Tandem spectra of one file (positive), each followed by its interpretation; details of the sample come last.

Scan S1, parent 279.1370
strong (>30%): 56.050 [C3H6N+] 74.060 [C3H8NO+] 113.107 [C6H13N2+] 141.102 [C7H13N2O+] 149.023 [C8H5O3+] 169.134 [C9H17N2O+] 215.139 [C10H19N2O3+ (CH4OS lost)] 279.137 [C11H23N2O4S+ precursor]
medium (5-30%): 70.065 [C4H8N+] 84.044 [C4H6NO+] 84.081 [C5H10N+] 85.040 [C3H5N2O+] 86.096 [C5H12N+] 116.071 [C5H10NO2+] 136.076 [C8H10NO+] 187.108 [C8H15N2O3+ (C3H8OS lost)] 197.128 [C10H17N2O2+ (CH6O2S lost)] 219.057 233.132 [C10H21N2O2S+ (CH2O2 lost)] 261.127 [C11H21N2O3S+ (H2O lost)] 262.110 [C11H20NO4S+ (NH3 lost)]
weak (<5%): 91.065 119.049 121.028 124.112 [C8H14N+] 152.107 196.096 201.046
Result: C11H23N2O4S+; most likely C11H22N2O4S as [M+H]+. No structure assigned. Likely class: Carboxylic acids and derivatives. tR 153 s.
Structure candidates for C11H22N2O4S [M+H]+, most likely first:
  CCC(C)C(NC(=O)C(N)CCS(C)=O)C(=O)O (in silico) (0.06)
  CC(C)CC(NC(=O)C(N)CCS(C)=O)C(=O)O (in silico) (0.05)
  Ile-Met(O), CCC(C)C(N)C(=O)NC(CC[S+](C)[O-])C(=O)O (0.03)
  not listed (0.86)

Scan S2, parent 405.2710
strong (>30%): 86.096 [C5H12N+] 132.102 [C6H14NO2+] 203.139 [C9H19N2O3+]
medium (5-30%): 60.045 [C2H6NO+] 70.065 [C4H8N+] 72.081 [C4H10N+] 74.060 [C3H8NO+] 84.044 [C4H6NO+] 98.060 [C5H8NO+] 102.055 [C4H8NO2+] 110.071 [C5H8N3+] 118.086 [C5H12NO2+] 126.055 [C6H8NO2+] 157.134 [C8H17N2O+] 159.076 [C6H11N2O3+] 176.103 [C6H14N3O3+] 185.128 [C9H17N2O2+] 189.087 [C7H13N2O4+] 189.123 [C8H17N2O3+] 201.123 [C9H17N2O3+] 217.082 [C8H13N2O5+] 219.133 [C9H19N2O4+] 229.118 [C10H17N2O4+] 288.118 387.184
weak (<5%): 154.050 [C7H8NO3+] 171.075 [C7H11N2O3+] 173.092 [C7H13N2O3+]
Result: Composition C18H37N4O6+; not identified further. tR 114 s.

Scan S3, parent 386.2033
strong (>30%): 70.065 [C4H8N+] 215.139 [C10H19N2O3+]
medium (5-30%): 85.040 [C3H5N2O+] 127.050 [C5H7N2O2+] 127.087 [C6H11N2O+] 155.081 [C7H11N2O2+] 207.076 [C10H11N2O3+] 224.103 [C10H14N3O3+] 252.097 [C11H14N3O4+] 272.161 [C12H22N3O4+] 368.192 [C16H26N5O5+ (H2O lost)]
weak (<5%): 72.081 86.097 87.055 [C3H7N2O+] 88.039 99.055 129.102 137.071 144.077 164.081 169.134 [C9H17N2O+] 210.087 [C9H12N3O3+] 269.124 [C11H17N4O4+] 282.145 [C13H20N3O4+] 323.172 341.181 369.175 386.203 [C16H28N5O6+ precursor]
Result: C16H28N5O6+; most likely C16H27N5O6 as [M+H]+. No structure assigned. Likely class: Polypeptides. tR 151 s.
Structure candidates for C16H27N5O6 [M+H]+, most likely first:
  CC(C)C(NC(=O)C1CCCN1C(=O)CNC(=O)C(N)CC(N)=O)C(=O)O (in silico) (0.17)
  not listed (0.83)

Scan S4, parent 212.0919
strong (>30%): 69.070 [C5H9+] 110.024 [C5H4NO2+] 166.086 [C9H12NO2+ (CH2O2 lost)]
medium (5-30%): 73.065 [C4H9O+] 98.024 [C4H4NO2+] 124.039 [C6H6NO2+ (C4H8O2 lost)]
weak (<5%): 70.065 73.028 80.013 [C4H2NO+] 82.029 [C4H4NO+] 97.065 [C6H9O+] 212.091 [C10H14NO4+ precursor]
Result: Composition C10H14NO4+; not identified further. tR 127 s.

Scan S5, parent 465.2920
strong (>30%): 74.060 [C3H8NO+] 233.149 [C10H21N2O4+]
medium (5-30%): 56.050 [C3H6N+] 70.065 [C4H8N+] 84.044 [C4H6NO+] 84.081 [C5H10N+] 86.096 [C5H12N+] 110.071 [C5H8N3+] 132.102 [C6H14NO2+] 187.144 [C9H19N2O2+] 215.139 [C10H19N2O3+]
weak (<5%): 58.065 102.055 129.102 159.113 169.133 234.140 325.177
Result: Composition C20H41N4O8+; not identified further. Likely class: Carboxylic acids and derivatives. tR 146 s.

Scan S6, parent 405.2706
strong (>30%): 86.096 [C5H12N+] 132.102 [C6H14NO2+] 203.139 [C9H19N2O3+]
medium (5-30%): 70.065 [C4H8N+] 84.081 [C5H10N+] 129.102 [C6H13N2O+] 136.076 [C8H10NO+] 157.133 [C8H17N2O+]
weak (<5%): 58.906 91.062 110.071 190.229 287.826
Result: Composition C18H37N4O6+; not identified further. tR 142 s.

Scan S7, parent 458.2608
strong (>30%): 84.081 [C5H10N+] 129.102 [C6H13N2O+] 458.259 [C20H36N5O7+ precursor]
medium (5-30%): 56.050 [C3H6N+] 70.065 [C4H8N+] 72.081 [C4H10N+] 74.060 [C3H8NO+] 84.044 [C4H6NO+] 118.086 [C5H12NO2+] 151.087 [C8H11N2O+] 201.123 [C9H17N2O3+] 219.134 [C9H19N2O4+] 222.123 [C11H16N3O2+] 229.154 [C11H21N2O3+] 240.134 [C11H18N3O3+] 279.145 323.169 341.181 [C15H25N4O5+] 440.251 [C20H34N5O6+ (H2O lost)]
weak (<5%): 58.065 [C3H8N+] 111.092 139.086 [C7H11N2O+] 167.117 [C9H15N2O+] 173.128 [C8H17N2O2+] 177.102 185.128 195.113 258.144
Result: Composition C20H36N5O7+; not identified further. tR 143 s.

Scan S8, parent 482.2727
strong (>30%): 110.071 [C5H8N3+]
medium (5-30%): 72.081 [C4H10N+] 83.060 [C4H7N2+] 84.044 [C4H6NO+] 93.045 [C5H5N2+] 155.093 [C6H11N4O+] 183.113 [C9H15N2O2+] 249.098 [C11H13N4O3+] 266.125 [C11H16N5O3+] 365.192 [C16H25N6O4+] 482.272 [C21H36N7O6+ precursor]
weak (<5%): 70.065 [C4H8N+] 84.081 [C5H10N+] 101.071 118.086 120.081 [C8H10N+] 129.102 176.082 182.129 [C9H16N3O+] 200.139 221.103 [C10H13N4O2+] 248.114 302.160 330.156 347.181
Result: C21H36N7O6+; most likely C21H35N7O6 as [M+H]+. No structure assigned. Likely class: Polypeptides. tR 138 s.
Structure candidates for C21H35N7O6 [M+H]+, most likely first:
  CC(C)C(NC(=O)C(NC(=O)C(CCC(N)=O)NC(=O)C(N)Cc1cnc[nH]1)C(C)C)C(=O)O (in silico) (0.22)
  not listed (0.78)

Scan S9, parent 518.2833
strong (>30%): 84.081 [C5H10N+] 129.102 [C6H13N2O+] 518.284 [C22H40N5O9+ precursor]
medium (5-30%): 70.065 [C4H8N+] 84.044 [C4H6NO+] 86.096 [C5H12N+] 102.055 [C4H8NO2+] 110.071 [C5H8N3+] 240.134 [C11H18N3O3+] 500.270 [C22H38N5O8+ (H2O lost)]
weak (<5%): 56.050 [C3H6N+] 72.081 74.060 83.060 85.084 101.107 130.086 [C6H12NO2+] 130.106 132.102 147.113 155.082 195.114 201.123 [C9H17N2O3+] 260.196 [C12H26N3O3+]
Result: C22H40N5O9+; most likely C22H39N5O9 as [M+H]+. No structure assigned. Likely class: Polypeptides. tR 163 s.
Structure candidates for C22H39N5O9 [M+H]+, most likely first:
  CC(C)CC(NC(=O)C(CCC(=O)O)NC(=O)C(CCC(=O)O)NC(=O)C(N)CCCCN)C(=O)O (in silico) (0.17)
  CCC(C)C(NC(=O)C(CCC(=O)O)NC(=O)C(CCC(=O)O)NC(=O)C(N)CCCCN)C(=O)O (in silico) (0.05)
  not listed (0.78)

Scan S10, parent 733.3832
strong (>30%): 227.114 [C9H15N4O3+] 733.383 [C29H53N10O12+ precursor]
medium (5-30%): 60.045 [C2H6NO+] 70.065 [C4H8N+] 84.044 [C4H6NO+] 86.096 [C5H12N+] 95.060 [C5H7N2+] 102.055 [C4H8NO2+] 112.087 [C5H10N3+] 113.071 [C5H9N2O+] 115.087 [C5H11N2O+] 185.091 [C8H13N2O3+] 230.113 [C9H16N3O4+] 244.140 [C9H18N5O3+] 356.156
weak (<5%): 84.081 [C5H10N+] 97.076 [C5H9N2+] 101.071 [C4H9N2O+] 120.066 [C4H10NO3+] 157.097 [C7H13N2O2+] 197.128 [C10H17N2O2+] 202.119 [C8H16N3O3+] 209.103 [C9H13N4O2+] 241.129 269.123 345.188 373.183 632.334 [C25H46N9O10+]
Result: C29H53N10O12+; most likely C29H52N10O12 as [M+H]+. No structure assigned. tR 154 s.

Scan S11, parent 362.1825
strong (>30%): 70.065 [C4H8N+] 86.096 [C5H12N+] 88.039 [C3H6NO2+] 132.081 [C9H10N+] 132.102 [C6H14NO2+] 144.081 [C10H10N+] 159.091 [C10H11N2+] 170.060 [C11H8NO+] 185.056 [C7H9N2O4+] 231.061 328.128 345.155 [C17H21N4O4+ (NH3 lost)]
medium (5-30%): 69.070 [C5H9+] 70.029 [C3H4NO+] 84.081 [C5H10N+] 96.044 [C5H6NO+] 98.024 [C4H4NO2+] 113.071 [C5H9N2O+] 130.065 [C9H8N+] 143.045 [C5H7N2O3+] 159.077 [C6H11N2O3+] 166.086 [C9H12NO2+] 167.045 [C7H7N2O3+] 201.123 [C9H17N2O3+] 203.066 247.129 319.177 [C16H23N4O3+ (HNCO lost)] 362.184 [C17H24N5O4+ precursor]
Result: C17H24N5O4+; most likely C17H23N5O4 as [M+H]+. No structure assigned. Likely class: Carboxylic acids and derivatives. tR 164 s.
Structure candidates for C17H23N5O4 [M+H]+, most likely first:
  NC(=O)NCCCC(NC(=O)C(N)Cc1c[nH]c2ccccc12)C(=O)O (in silico) (0.22)
  not listed (0.78)

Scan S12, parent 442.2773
strong (>30%): 70.065 [C4H8N+] 197.103 [C8H13N4O2+] 442.277 [C19H36N7O5+ precursor]
medium (5-30%): 110.071 [C5H8N3+] 112.087 [C5H10N3+] 115.087 [C5H11N2O+] 116.071 [C5H10NO2+] 127.087 [C6H11N2O+] 138.055 [C7H8NO2+] 138.066 [C6H8N3O+] 155.082 [C7H11N2O2+] 214.130 [C8H16N5O2+] 229.155 [C11H21N2O3+] 329.192 [C13H25N6O4+]
weak (<5%): 72.081 83.060 84.044 [C4H6NO+] 84.081 [C5H10N+] 95.060 [C5H7N2+] 101.071 114.055 129.103 140.082 [C6H10N3O+] 172.108 [C7H14N3O2+] 180.077 197.124 197.130 232.139
Result: C19H36N7O5+; most likely C19H35N7O5 as [M+H]+. No structure assigned. Likely class: Polypeptides. tR 163 s.

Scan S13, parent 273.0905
strong (>30%): 70.065 [C4H8N+] 120.081 [C8H10N+]
medium (5-30%): 71.068 86.096 [C5H12N+] 113.071 [C5H9N2O+] 127.087 [C6H11N2O+] 128.090 155.081 [C7H11N2O2+] 156.085 273.090 [C11H17N2O4S+ precursor]
weak (<5%): 72.081 87.100 103.054 [C8H7+] 132.102 141.066 201.123 215.139 216.142 226.155 255.133
Result: C11H17N2O4S+; most likely C11H16N2O4S as [M+H]+. No structure assigned. Likely class: Carboxylic acids and derivatives. tR 115 s.
Structure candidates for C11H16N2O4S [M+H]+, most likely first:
  NC(Cc1ccccc1)C(=O)NCCS(=O)(=O)O (in silico) (0.22)
  not listed (0.78)

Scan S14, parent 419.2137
strong (>30%): 70.065 [C4H8N+] 71.085 [C5H11+] 72.081 [C4H10N+] 74.060 [C3H8NO+] 84.044 [C4H6NO+] 85.101 [C6H13+] 86.096 [C5H12N+] 101.071 [C4H9N2O+] 102.055 [C4H8NO2+] 145.097 [C6H13N2O2+] 149.023 [C8H5O3+] 173.092 [C7H13N2O3+] 183.113 [C9H15N2O2+] 229.118 [C10H17N2O4+] 247.130 [C10H19N2O5+] 302.134 [C12H20N3O6+]
medium (5-30%): 56.050 [C3H6N+] 57.070 [C4H9+] 84.081 [C5H10N+] 100.076 [C5H10NO+] 110.071 [C5H8N3+] 118.086 [C5H12NO2+] 120.115 130.050 [C5H8NO3+] 161.115 201.086 [C8H13N2O4+] 215.138 [C10H19N2O3+] 419.213 [C17H31N4O8+ precursor]
Result: C17H31N4O8+; most likely C17H30N4O8 as [M+H]+. No structure assigned. tR 161 s.
Structure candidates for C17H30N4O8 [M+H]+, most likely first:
  CC(NC(=O)C(N)C(C)O)C(=O)NC(CCC(=O)O)C(=O)NC(C(=O)O)C(C)C (in silico) (0.10)
  not listed (0.90)

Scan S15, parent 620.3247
strong (>30%): 84.081 [C5H10N+] 129.102 [C6H13N2O+] 620.324 [C25H46N7O11+ precursor]
medium (5-30%): 60.045 [C2H6NO+] 84.044 [C4H6NO+] 102.055 [C4H8NO2+] 226.119 [C10H16N3O3+] 418.192 [C16H28N5O8+] 489.230 [C19H33N6O9+]
weak (<5%): 56.050 70.065 74.060 86.096 101.107 111.092 129.066 [C5H9N2O2+] 139.086 147.076 198.123 209.092 216.134 244.129 285.156 303.167 400.183 446.261 471.222 602.312
Result: C25H46N7O11+; most likely C25H45N7O11 as [M+H]+. No structure assigned. Likely class: Polypeptides. tR 147 s.

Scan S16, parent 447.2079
strong (>30%): 72.081 [C4H10N+] 84.044 [C4H6NO+] 102.055 [C4H8NO2+] 118.086 [C5H12NO2+] 173.092 [C7H13N2O3+] 183.112 [C9H15N2O2+] 201.087 [C8H13N2O4+] 229.118 [C10H17N2O4+]
medium (5-30%): 55.054 [C4H7+] 56.050 [C3H6N+] 70.065 [C4H8N+] 84.081 [C5H10N+] 86.096 [C5H12N+] 129.066 [C5H9N2O2+] 129.102 [C6H13N2O+] 155.081 [C7H11N2O2+] 159.077 [C6H11N2O3+] 167.081 [C8H11N2O2+] 189.124 [C8H17N2O3+] 195.076 [C9H11N2O3+] 213.088 [C9H13N2O4+] 231.097 [C9H15N2O5+] 241.081 [C10H13N2O5+] 247.129 [C10H19N2O5+] 259.093 [C10H15N2O6+] 312.119 [C13H18N3O6+] 330.129 [C13H20N3O7+] 447.209 [C18H31N4O9+ precursor]
Result: C18H31N4O9+; most likely C18H30N4O9 as [M+H]+. No structure assigned. tR 147 s.
Structure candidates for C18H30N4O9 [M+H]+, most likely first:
  CC(N)C(=O)NC(CCC(=O)O)C(=O)NC(CCC(=O)O)C(=O)NC(C(=O)O)C(C)C (in silico) (0.08)
  CC(NC(=O)C(N)CCC(=O)O)C(=O)NC(CCC(=O)O)C(=O)NC(C(=O)O)C(C)C (in silico) (0.07)
  not listed (0.85)

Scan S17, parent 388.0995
strong (>30%): 120.081 [C8H10N+] 122.027 [C3H8NO2S+] 174.091 [C11H12NO+] 175.087 [C10H11N2O+] 220.097 [C12H14NO3+] 267.079 [C12H15N2O3S+] 388.099 [C15H22N3O5S2+ precursor]
medium (5-30%): 55.018 [C3H3O+] 70.065 [C4H8N+] 74.006 [C2H4NS+] 74.023 [C2H4NO2+] 76.021 [C2H6NS+] 84.081 [C5H10N+] 86.096 [C5H12N+] 91.066 92.016 [C2H6NOS+] 105.000 [C3H5O2S+] 150.037 [C8H8NS+] 166.086 [C9H12NO2+] 177.999 [C5H8NO2S2+] 189.102 [C11H13N2O+] 195.026 202.086 [C12H12NO2+] 221.092 [C11H13N2O3+] 235.107 [C12H15N2O3+] 241.031 250.053 [C12H12NO3S+] 325.068 [C14H17N2O3S2+ (CH5NO2 lost)]
Result: C15H22N3O5S2+; most likely C15H21N3O5S2 as [M+H]+. No structure assigned. tR 139 s.
Structure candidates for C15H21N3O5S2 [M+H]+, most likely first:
  NC(CSSCC(N)C(=O)NC(Cc1ccccc1)C(=O)O)C(=O)O (in silico) (0.19)
  not listed (0.81)

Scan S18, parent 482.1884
strong (>30%): 120.081 [C8H10N+]
medium (5-30%): 60.045 [C2H6NO+] 110.071 [C5H8N3+] 115.050 [C4H7N2O2+] 133.061 [C4H9N2O3+] 157.061 [C6H9N2O3+] 203.066 [C7H11N2O5+] 280.129 [C13H18N3O4+]
weak (<5%): 70.065 84.081 87.055 [C3H7N2O+] 155.093 175.072 263.103 [C13H15N2O4+] 266.124 350.134 [C16H20N3O6+]
Result: C20H28N5O9+; most likely C20H27N5O9 as [M+H]+. No structure assigned. tR 131 s.
Structure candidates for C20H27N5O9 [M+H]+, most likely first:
  NC(=O)CC(NC(=O)C(Cc1ccccc1)NC(=O)C(CC(=O)O)NC(=O)C(N)CO)C(=O)O (in silico) (0.11)
  NC(=O)CC(NC(=O)C(Cc1ccccc1)NC(=O)C(CO)NC(=O)C(N)CC(=O)O)C(=O)O (in silico) (0.07)
  not listed (0.82)

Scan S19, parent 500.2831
strong (>30%): 70.065 [C4H8N+] 500.282 [C21H38N7O7+ precursor]
medium (5-30%): 60.056 110.071 [C5H8N3+] 112.087 [C5H10N3+] 140.082 [C6H10N3O+] 157.108 [C6H13N4O+] 215.139 [C10H19N2O3+] 241.129 258.156 [C10H20N5O3+] 286.150 [C11H20N5O4+]
weak (<5%): 71.049 [C4H7O+] 72.081 [C4H10N+] 84.044 84.081 97.076 98.060 115.087 [C5H11N2O+] 118.086 136.076 181.097 [C9H13N2O2+] 199.107 [C9H15N2O3+] 209.092 227.103 269.124 401.215 483.257
Result: C21H38N7O7+; most likely C21H37N7O7 as [M+H]+. No structure assigned. Likely class: Polypeptides. tR 119 s.
Structure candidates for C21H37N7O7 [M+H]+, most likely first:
  CC(C)C(NC(=O)C1CCCN1C(=O)C(CCC(=O)O)NC(=O)C(N)CCCNC(=N)N)C(=O)O (in silico) (0.17)
  not listed (0.83)

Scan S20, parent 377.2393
strong (>30%): 86.096 [C5H12N+] 132.102 [C6H14NO2+] 143.118 [C7H15N2O+] 189.123 [C8H17N2O3+]
medium (5-30%): 70.065 [C4H8N+] 171.113 [C8H15N2O2+]
weak (<5%): 84.081 110.071 129.102
Result: Composition C16H33N4O6+; not identified further. Likely class: Carboxylic acids and derivatives. tR 142 s.

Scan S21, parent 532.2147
strong (>30%): 110.071 [C5H8N3+]
medium (5-30%): 83.060 [C4H7N2+] 93.045 [C5H5N2+] 253.093 532.215 [C23H30N7O8+ precursor]
weak (<5%): 84.081 88.039 95.060 120.081 129.103 136.087 [C7H10N3+] 138.066 181.108 [C8H13N4O+] 349.125 367.136 514.203
Result: C23H30N7O8+; most likely C23H29N7O8 as [M+H]+. No structure assigned. Likely class: Polypeptides. tR 124 s.
Structure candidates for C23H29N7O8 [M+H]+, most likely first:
  NC(=O)CC(NC(=O)C(CC(=O)O)NC(=O)C(N)Cc1cnc[nH]1)C(=O)NC(Cc1ccccc1)C(=O)O (in silico) (0.17)
  not listed (0.83)

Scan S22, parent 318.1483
strong (>30%): 70.065 [C4H8N+]
medium (5-30%): 71.069 86.096 [C5H12N+] 104.053 [C4H10NS+] 141.102 [C7H13N2O+] 169.097 [C8H13N2O2+] 187.108 [C8H15N2O3+] 201.124 [C9H17N2O3+] 247.111 [C10H19N2O3S+ (C3H5NO lost)] 318.148 [C13H24N3O4S+ precursor]
weak (<5%): 56.050 [C3H6N+] 61.011 74.060 215.140 216.142
Result: C13H24N3O4S+; most likely C13H23N3O4S as [M+H]+. No structure assigned. Likely class: Carboxylic acids and derivatives. tR 145 s.
Structure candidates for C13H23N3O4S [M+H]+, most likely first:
  Ala-Pro-Met, CSCCC(NC(=O)C1CCCN1C(=O)C(C)N)C(=O)O (0.45)
  not listed (0.55)

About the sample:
Organism or sample type: Homo sapiens
Instrument: Q Exactive
This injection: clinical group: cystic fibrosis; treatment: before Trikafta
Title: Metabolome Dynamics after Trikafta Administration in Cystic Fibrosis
Keywords: Cystic fibrosis, TRIKAFTA
